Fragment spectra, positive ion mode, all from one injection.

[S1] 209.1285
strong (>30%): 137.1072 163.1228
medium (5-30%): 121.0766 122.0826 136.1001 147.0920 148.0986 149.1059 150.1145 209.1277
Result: Composition C11H17N2O2+; not identified further. (p = 1.00). tR 4.0 min.

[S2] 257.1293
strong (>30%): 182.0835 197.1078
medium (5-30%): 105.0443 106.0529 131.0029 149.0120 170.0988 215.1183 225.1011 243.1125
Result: Composition C15H17N2O2+; not identified further. (p = 1.00). tR 5.2 min.

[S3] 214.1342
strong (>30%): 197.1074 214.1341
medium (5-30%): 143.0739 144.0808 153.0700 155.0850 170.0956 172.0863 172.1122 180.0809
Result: Ion C13H16N3+, likely [M+H]+ of C13H15N3; structure open. (p = 0.98). tR 4.2 min.

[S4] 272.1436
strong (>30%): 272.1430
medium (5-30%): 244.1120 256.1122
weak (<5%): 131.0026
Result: Composition C20H18N+; not identified further. (p = 0.92). tR 4.9 min.

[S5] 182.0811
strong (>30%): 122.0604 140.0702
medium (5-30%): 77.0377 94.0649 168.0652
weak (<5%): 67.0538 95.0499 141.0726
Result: Ion C9H12NO3+, likely [M+H]+ of C9H11NO3; structure open. Likely class: Pyridines and derivatives. (p = 0.99). tR 4.1 min.

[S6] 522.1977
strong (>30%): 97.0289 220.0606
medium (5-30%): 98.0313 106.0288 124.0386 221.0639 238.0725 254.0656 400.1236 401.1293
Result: Ion C25H32NO11+, likely [M+H]+ of C25H31NO11; structure open. Likely class: Organooxygen compounds. (p = 0.96). tR 4.3 min.
Candidates for C25H31NO11 [M+H]+, with the chance of each: O=C(OCC1(O)COC(OC2C(OCCc3ccccc3)OC(CO)C(O)C2O)C1O)c1cccnc1 (in silico) (17%); other (83%)

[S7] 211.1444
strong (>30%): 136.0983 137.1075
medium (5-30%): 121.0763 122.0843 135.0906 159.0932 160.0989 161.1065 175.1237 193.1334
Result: Ion C11H19N2O2+, likely [M+H]+ of C11H18N2O2; structure open. (p = 0.99). tR 3.4 min.

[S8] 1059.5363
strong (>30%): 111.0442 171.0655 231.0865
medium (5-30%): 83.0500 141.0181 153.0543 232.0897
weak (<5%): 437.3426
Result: Composition C52H83O22+; not identified further. Likely class: Prenol lipids. (p = 0.99). tR 5.3 min.

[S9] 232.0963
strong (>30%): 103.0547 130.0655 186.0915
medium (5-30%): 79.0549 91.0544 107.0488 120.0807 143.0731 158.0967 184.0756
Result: Ion C13H14NO3+, likely [M+H]+ of C13H13NO3; structure open. Likely class: Carboxylic acids and derivatives. (p = 0.92). tR 3.8 min.
Candidates for C13H13NO3 [M+H]+, with the chance of each: 2-(furan-2-ylamino)-3-phenylpropanoic acid, O=C(O)C(Cc1ccccc1)Nc1ccco1 (14%); O=C(O)C(Cc1ccccc1)N1CC=CC1=O (in silico) (14%); 2-(but-3-ynoylamino)-3-phenylpropanoic acid, C#CCC(=O)NC(Cc1ccccc1)C(=O)O (3%); other (69%)

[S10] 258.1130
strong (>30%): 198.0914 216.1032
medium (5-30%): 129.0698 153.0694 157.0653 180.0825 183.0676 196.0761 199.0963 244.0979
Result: Ion C15H16NO3+, likely [M+H]+ of C15H15NO3; structure open. (p = 0.99). tR 5.5 min.

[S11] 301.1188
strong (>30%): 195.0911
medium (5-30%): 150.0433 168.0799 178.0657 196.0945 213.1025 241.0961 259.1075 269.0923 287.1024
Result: Ion C16H17N2O4+, likely [M+H]+ of C16H16N2O4; structure open. Likely class: Carboxylic acids and derivatives. (p = 1.00). tR 4.6 min.
Candidates for C16H16N2O4 [M+H]+, with the chance of each: COC(=O)c1ccc(NC(Cc2ccccc2)C(=O)O)cn1 (in silico) (22%); other (78%)

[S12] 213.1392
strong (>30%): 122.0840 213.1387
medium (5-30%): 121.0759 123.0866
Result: Ion C14H17N2+, likely [M+H]+ of C14H16N2; structure open. (p = 1.00). tR 5.8 min.
Candidates for C14H16N2 [M+H]+, with the chance of each: 3,5-dimethyl-2-(2-phenylethyl)pyrazine, Cc1cnc(CCc2ccccc2)c(C)n1 (9%); 2,5-dimethyl-3-(2-phenylethyl)pyrazine, Cc1cnc(C)c(CCc2ccccc2)n1 (in silico) (3%); other (88%)

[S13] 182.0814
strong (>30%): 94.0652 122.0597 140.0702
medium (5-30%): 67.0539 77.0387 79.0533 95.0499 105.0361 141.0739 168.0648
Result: Ion C9H12NO3+, likely [M+H]+ of C9H11NO3; structure open. Likely class: Pyridines and derivatives. (p = 0.98). tR 3.3 min.

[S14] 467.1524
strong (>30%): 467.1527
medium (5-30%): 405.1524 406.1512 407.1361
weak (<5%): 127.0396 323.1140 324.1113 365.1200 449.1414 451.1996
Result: Ion C20H28NaO11+, likely [M+Na]+ of C20H28O11; structure open. Likely class: Saccharolipids. (p = 0.94). tR 3.6 min.
Candidates for C20H28O11 [M+Na]+, with the chance of each: CC(O)(CC(=O)O)CC(=O)OCC1OC(OCCc2ccc(O)cc2)C(O)C(O)C1O (in silico) (13%); CC(O)(CC(=O)O)CC(=O)OCC1OC(Oc2ccc(CCO)cc2)C(O)C(O)C1O (11%); other (76%)

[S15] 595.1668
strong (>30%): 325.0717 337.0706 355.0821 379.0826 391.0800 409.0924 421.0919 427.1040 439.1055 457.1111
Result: [M+H]+ of Vicenin 2 (C27H30O15); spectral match. c1(O)c(C2OC(CO)C(O)C(O)C2O)c(O)c(C2OC(CO)C(O)C(O)C2O)c2oc(-c3ccc(O)cc3)cc(=O)c12 Alternative with the same formula: 5,7-dihydroxy-3-(4-hydroxyphenyl)-6,8-bis[3,4,5-trihydroxy-6-(hydroxymethyl)oxan-2-yl]chromen-4-one (O=c1c(-c2ccc(O)cc2)coc2c(C3OC(CO)C(O)C(O)C3O)c(O)c(C3OC(CO)C(O)C(O)C3O)c(O)c12). Belongs to Flavonoids. tR 3.5 min.

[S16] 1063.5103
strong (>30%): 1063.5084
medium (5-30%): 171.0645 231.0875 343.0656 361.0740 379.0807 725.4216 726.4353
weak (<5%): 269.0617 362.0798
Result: Ion C52H80NaO21+, likely [M+Na]+ of C52H80O21; structure open. (p = 0.96). tR 5.4 min.

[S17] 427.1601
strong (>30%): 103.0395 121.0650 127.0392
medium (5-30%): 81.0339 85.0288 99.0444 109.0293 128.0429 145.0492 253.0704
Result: Composition C20H27O10+; not identified further. (p = 1.00). tR 3.6 min.
Candidates for C20H28O11 [M+H-H2O]+, with the chance of each: CC(O)(CC(=O)O)CC(=O)OCC1OC(Oc2ccc(CCO)cc2)C(O)C(O)C1O (21%); other (79%)

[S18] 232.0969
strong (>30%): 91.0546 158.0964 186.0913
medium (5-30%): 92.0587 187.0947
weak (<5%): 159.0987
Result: Ion C13H14NO3+, likely [M+H]+ of C13H13NO3; structure open. (p = 0.86). tR 4.2 min.
Candidates for C13H13NO3 [M+H]+, with the chance of each: O=C(O)C(Cc1ccccc1)N1CC=CC1=O (in silico) (9%); O=C(O)C1CCC(=O)N1C=Cc1ccccc1 (in silico) (4%); 1-benzyl-3-oxa-8-azabicyclo[3.2.1]octane-2,4-dione, O=C1OC(=O)C2(Cc3ccccc3)CCC1N2 (4%); other (83%)

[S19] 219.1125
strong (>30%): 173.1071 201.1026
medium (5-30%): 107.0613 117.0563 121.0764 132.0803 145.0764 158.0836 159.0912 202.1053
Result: Ion C12H15N2O2+, likely [M+H]+ of C12H14N2O2; structure open. (p = 0.99). tR 3.8 min.
Candidates for C12H14N2O2 [M+H]+, with the chance of each: [5-[(3,6-dimethylpyrazin-2-yl)methyl]furan-2-yl]methanol, Cc1cnc(C)c(Cc2ccc(CO)o2)n1 (6%); [5-[(3,5-dimethylpyrazin-2-yl)methyl]furan-2-yl]methanol, Cc1cnc(Cc2ccc(CO)o2)c(C)n1 (5%); other (89%)

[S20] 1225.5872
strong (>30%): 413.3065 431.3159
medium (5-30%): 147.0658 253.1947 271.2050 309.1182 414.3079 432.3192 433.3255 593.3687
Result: C57H92O28, [M+H]+, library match (level 2). SMILES CC1OC(OC2C(CO)OC(OC3CCC4(C)C(=CCC5C4CCC4(C)C5CC5OC6(CCC(C)(COC7OC(CO)C(O)C(O)C7O)O6)C(C)C54)C3)C(OC3OC(CO)C(O)C(OC4OC(CO)C(O)C(O)C4O)C3O)C2O)C(O)C(O)C1O A positional isomer or stereoisomer could give the same spectrum. tR 4.9 min.

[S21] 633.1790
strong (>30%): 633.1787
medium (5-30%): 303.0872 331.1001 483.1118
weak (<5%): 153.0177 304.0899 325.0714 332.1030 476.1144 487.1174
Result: [M+Na]+ of C28H34O15: Hesperidin, COc1ccc(C2CC(=O)c3c(O)cc(OC4OC(COC5OC(C)C(O)C(O)C5O)C(O)C(O)C4O)cc3O2)cc1O, or an isomer much like it. (p = 0.91). tR 4.2 min.
Candidates for C28H34O15 [M+Na]+, with the chance of each: Hesperidin, COc1ccc(C2CC(=O)c3c(O)cc(OC4OC(COC5OC(C)C(O)C(O)C5O)C(O)C(O)C4O)cc3O2)cc1O (31%); Neohesperidin, COc1ccc(C2CC(=O)c3c(O)cc(OC4OC(CO)C(O)C(O)C4OC4OC(C)C(O)C(O)C4O)cc3O2)cc1O (10%); COc1cc(C2CC(=O)c3c(O)cc(OC4OC(CO)C(O)C(O)C4OC4OC(C)C(O)C(O)C4O)cc3O2)ccc1O (4%); other (55%)

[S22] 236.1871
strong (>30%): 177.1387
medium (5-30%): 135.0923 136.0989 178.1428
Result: Ion C12H22N5+, likely [M+H]+ of C12H21N5; structure open. (p = 0.98). tR 3.4 min.

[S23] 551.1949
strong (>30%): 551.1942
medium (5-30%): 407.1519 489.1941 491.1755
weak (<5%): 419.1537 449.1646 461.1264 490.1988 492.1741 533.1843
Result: Ion C21H36NaO15+, likely [M+Na]+ of C21H36O15; structure open. (p = 0.94). tR 3.2 min.

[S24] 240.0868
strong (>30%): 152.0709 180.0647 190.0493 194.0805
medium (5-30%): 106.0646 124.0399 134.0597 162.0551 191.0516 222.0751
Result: Ion C11H14NO5+, likely [M+H]+ of C11H13NO5; structure open. (p = 0.98). tR 3.4 min.
Candidates for C11H13NO5 [M+H]+, with the chance of each: monocillinol B, C=C1OC2C=C(C(=O)OC)CC(O)C2NC1=O (29%); other (71%)

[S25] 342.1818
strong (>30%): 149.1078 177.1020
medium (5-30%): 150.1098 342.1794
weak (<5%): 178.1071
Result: Tentative composition C19H24N3O3+. (p = 0.57). tR 4.6 min.

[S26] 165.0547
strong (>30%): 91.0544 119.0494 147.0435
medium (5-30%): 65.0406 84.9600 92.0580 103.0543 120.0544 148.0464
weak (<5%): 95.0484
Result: Composition C9H9O3+; not identified further. This ion alone may not settle the call. (p = 0.97). tR 3.5 min.

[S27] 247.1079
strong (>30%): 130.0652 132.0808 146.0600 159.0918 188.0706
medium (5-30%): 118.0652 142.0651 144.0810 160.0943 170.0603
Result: [M+H]+ of N-Acetyltryptophan (C13H14N2O3); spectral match. CC(=O)NC(Cc1c[nH]c2ccccc12)C(=O)O A positional isomer or stereoisomer could give the same spectrum. tR 3.8 min.

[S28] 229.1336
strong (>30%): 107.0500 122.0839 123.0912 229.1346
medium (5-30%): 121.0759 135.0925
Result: Ion C14H17N2O+, likely [M+H]+ of C14H16N2O; structure open. (p = 1.00). tR 4.6 min.

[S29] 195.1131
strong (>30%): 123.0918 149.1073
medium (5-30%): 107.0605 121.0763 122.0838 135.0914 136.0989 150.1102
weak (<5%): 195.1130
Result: Ion C10H15N2O2+, likely [M+H]+ of C10H14N2O2; structure open. Likely class: Diazines. (p = 0.96). tR 3.4 min.
Candidates for C10H14N2O2 [M+H]+, with the chance of each: 4-(5,6-dimethylpyrazin-2-yl)butanoic acid, Cc1ncc(CCCC(=O)O)nc1C (10%); Cc1cnc(C)c(CCCC(=O)O)n1 (in silico) (7%); Cc1cnc(CCCC(=O)O)c(C)n1 (in silico) (4%); other (79%)

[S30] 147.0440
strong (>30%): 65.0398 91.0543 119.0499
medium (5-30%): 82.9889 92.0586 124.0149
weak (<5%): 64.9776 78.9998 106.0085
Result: Composition C9H7O2+; not identified further. (p = 1.00). tR 3.5 min.

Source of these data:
Source given for the study: food metagenome
Acquired on: maXis
Preparation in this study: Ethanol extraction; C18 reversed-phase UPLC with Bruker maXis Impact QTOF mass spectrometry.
Sample: extract: ethanol; method: C18 RP-UPLC, Bruker maXis Impact QTOF; material: food
Data set: ONR - Human Diet - QTOF
